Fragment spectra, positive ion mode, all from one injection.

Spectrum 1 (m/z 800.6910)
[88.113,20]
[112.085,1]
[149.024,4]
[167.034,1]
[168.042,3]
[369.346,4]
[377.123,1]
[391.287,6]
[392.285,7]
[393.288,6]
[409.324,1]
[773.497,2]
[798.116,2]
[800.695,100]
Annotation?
No confident match or formula. Retention 552 s.

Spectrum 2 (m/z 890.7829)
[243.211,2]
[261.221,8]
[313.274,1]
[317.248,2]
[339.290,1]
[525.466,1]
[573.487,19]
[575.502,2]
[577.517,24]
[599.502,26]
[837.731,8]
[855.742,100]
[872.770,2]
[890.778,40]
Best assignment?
Likely formula C55H100O7 ([M+NH4]+, ion C55H104NO7+). Likely class: Glycerolipids. Retention 561 s.

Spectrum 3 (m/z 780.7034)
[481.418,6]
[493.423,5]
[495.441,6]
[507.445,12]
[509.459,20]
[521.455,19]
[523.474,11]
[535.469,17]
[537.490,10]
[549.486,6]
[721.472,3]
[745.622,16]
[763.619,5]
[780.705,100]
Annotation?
[M+NH4]+ of TG 45:1, C48H90O6 (rule-based lipid annotation). Retention 600 s.

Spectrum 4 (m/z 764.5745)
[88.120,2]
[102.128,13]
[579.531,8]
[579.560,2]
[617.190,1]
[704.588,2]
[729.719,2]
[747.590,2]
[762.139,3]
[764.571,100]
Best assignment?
Unassigned. Retention 602 s.

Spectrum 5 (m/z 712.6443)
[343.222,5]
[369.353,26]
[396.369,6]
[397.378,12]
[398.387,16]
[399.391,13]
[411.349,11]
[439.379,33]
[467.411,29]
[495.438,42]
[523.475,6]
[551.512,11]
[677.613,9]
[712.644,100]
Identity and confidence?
triacylglycerol; TG 40:0; C43H82O6; [M+NH4]+. Retention 572 s.

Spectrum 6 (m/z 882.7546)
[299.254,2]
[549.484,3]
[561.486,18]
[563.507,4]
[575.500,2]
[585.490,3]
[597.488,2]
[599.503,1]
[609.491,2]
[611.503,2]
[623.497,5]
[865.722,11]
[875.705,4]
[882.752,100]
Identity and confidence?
The ion is best explained as C56H100NO6+. Retention 603 s.

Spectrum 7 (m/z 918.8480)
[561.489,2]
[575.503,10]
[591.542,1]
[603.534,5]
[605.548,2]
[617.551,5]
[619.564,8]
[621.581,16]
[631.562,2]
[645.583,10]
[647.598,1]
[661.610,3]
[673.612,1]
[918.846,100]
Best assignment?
Level 3: TG 55:2 | C58H108O6 | [M+NH4]+. Retention 662 s.

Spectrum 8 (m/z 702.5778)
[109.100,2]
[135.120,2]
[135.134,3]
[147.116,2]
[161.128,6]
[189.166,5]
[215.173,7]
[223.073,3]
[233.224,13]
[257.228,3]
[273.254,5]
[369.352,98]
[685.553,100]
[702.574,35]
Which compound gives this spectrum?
Best formula C42H72N2O5 as [M+NH4]+; not identified further. Retention 615 s.

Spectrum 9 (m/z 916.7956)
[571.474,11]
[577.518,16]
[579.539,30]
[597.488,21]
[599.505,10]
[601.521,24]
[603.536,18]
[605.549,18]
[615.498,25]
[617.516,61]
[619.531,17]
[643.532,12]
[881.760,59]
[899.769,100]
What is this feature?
Composition C57H106NO7+; not identified further. Likely class: Glycerolipids. Retention 582 s.

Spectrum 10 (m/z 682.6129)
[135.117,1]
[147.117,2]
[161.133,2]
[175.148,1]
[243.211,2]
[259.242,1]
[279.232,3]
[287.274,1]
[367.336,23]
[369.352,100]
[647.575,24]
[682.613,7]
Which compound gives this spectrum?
Composition C45H80NO3+; not identified further. Likely class: Steroids and steroid derivatives. Retention 563 s.

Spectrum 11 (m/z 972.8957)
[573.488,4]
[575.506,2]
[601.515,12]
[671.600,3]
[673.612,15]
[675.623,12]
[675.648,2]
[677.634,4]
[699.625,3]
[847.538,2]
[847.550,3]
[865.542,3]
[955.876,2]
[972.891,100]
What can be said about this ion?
Formula only (level 4): ion C62H118NO6+; adduct uncertain. Retention 680 s.

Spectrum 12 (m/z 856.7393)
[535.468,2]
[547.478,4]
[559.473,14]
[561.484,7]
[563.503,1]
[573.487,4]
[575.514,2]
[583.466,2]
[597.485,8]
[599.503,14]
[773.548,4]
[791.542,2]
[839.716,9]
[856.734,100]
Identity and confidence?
triacylglycerol; TG 51:5; C54H94O6; [M+NH4]+. Sum composition; the individual chains are not resolved. Retention 598 s.

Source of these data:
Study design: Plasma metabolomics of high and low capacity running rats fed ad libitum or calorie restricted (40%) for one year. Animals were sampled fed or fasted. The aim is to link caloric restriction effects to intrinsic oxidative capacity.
This injection: run type: pooled QC; method: reversed phase LC-QTOF
Project: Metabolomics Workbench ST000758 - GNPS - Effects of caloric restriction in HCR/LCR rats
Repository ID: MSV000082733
